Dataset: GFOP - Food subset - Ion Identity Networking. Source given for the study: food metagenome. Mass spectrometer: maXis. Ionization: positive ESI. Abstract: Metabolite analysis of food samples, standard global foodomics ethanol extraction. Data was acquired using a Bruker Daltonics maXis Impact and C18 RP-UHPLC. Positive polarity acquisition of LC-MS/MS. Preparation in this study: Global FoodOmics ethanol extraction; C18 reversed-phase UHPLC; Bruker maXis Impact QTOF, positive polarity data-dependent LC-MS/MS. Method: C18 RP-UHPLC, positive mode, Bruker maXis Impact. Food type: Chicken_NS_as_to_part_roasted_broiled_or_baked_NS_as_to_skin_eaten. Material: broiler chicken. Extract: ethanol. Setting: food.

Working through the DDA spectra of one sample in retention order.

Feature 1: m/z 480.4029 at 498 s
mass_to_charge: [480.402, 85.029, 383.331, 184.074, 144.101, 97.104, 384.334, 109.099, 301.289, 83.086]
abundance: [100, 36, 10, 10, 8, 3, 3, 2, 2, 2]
annotation: ["C29H54NO4+ (precursor)", "C4H5O2+", "C27H43O+ (C2H11NO3 lost)", null, "C7H14NO2+", null, null, null, "C22H37+ (C7H17NO4 lost)", "C6H11+"]
Best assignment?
The ion is C29H54NO4+. Likely class: Fatty Acyls.

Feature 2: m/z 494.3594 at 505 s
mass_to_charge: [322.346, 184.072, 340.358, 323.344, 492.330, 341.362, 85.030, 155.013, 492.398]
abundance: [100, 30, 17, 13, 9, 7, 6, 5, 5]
annotation: ["C22H44N+ (C3H9O6P lost)", null, "C22H46NO+ (C3H7O5P lost)", null, null, null, null, null, null]
Annotation?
Lipid LPE O-20:1 (C25H52NO6P, [M+H]+); chains and positions are not fixed.

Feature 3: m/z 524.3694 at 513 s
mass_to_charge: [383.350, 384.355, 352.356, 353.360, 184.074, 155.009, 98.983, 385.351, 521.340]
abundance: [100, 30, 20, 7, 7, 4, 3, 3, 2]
annotation: ["C24H47O3+ (C2H8NO4P lost)", null, "C23H46NO+ (C3H9O6P lost)", null, null, null, null, null, null]
What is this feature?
The ion is C26H55NO7P+. Likely class: Glycerophospholipids.

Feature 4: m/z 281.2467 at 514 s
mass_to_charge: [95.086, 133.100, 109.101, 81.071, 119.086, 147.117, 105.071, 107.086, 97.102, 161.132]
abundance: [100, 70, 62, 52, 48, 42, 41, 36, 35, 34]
annotation: ["C7H11+ (C11H22O2 lost)", "C10H13+ (C8H20O2 lost)", "C8H13+ (C10H20O2 lost)", "C6H9+", "C9H11+ (C9H22O2 lost)", "C11H15+ (C7H18O2 lost)", "C8H9+ (C10H24O2 lost)", "C8H11+ (C10H22O2 lost)", "C7H13+ (C11H20O2 lost)", null]
Annotation?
The ion is C18H33O2+. Likely class: Fatty Acyls.

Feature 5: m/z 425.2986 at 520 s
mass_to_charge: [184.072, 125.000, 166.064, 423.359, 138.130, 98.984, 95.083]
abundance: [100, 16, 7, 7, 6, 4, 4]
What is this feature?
No annotation.

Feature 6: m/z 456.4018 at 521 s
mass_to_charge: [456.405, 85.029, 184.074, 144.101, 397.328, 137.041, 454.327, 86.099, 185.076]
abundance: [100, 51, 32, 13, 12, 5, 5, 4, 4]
annotation: ["C27H54NO4+ (precursor)", "C4H5O2+", null, "C7H14NO2+", "C24H45O4+ (C3H9N lost)", null, null, null, null]
Annotation?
Level 3: CAR 20:0 | C27H53NO4 | [M+H]+.

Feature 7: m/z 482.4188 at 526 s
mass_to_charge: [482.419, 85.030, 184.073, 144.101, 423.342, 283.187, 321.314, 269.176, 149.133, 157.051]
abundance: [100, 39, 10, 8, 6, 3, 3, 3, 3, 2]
annotation: ["C29H56NO4+ (precursor)", "C4H5O2+", null, "C7H14NO2+", null, null, "C22H41O+ (C7H15NO3 lost)", "C15H25O4+", "C11H17+", "C7H9O4+"]
Best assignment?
The ion is C29H56NO4+. Likely class: Fatty Acyls.

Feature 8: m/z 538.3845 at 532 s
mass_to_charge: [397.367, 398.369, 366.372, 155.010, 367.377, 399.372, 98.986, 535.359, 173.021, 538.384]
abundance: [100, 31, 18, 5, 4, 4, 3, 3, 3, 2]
annotation: ["C25H49O3+ (C2H8NO4P lost)", null, "C24H48NO+ (C3H9O6P lost)", "C3H8O5P+", null, null, null, null, null, "C27H57NO7P+ (precursor)"]
What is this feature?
Lipid: LPE 22:0 (C27H56NO7P, [M+H]+).
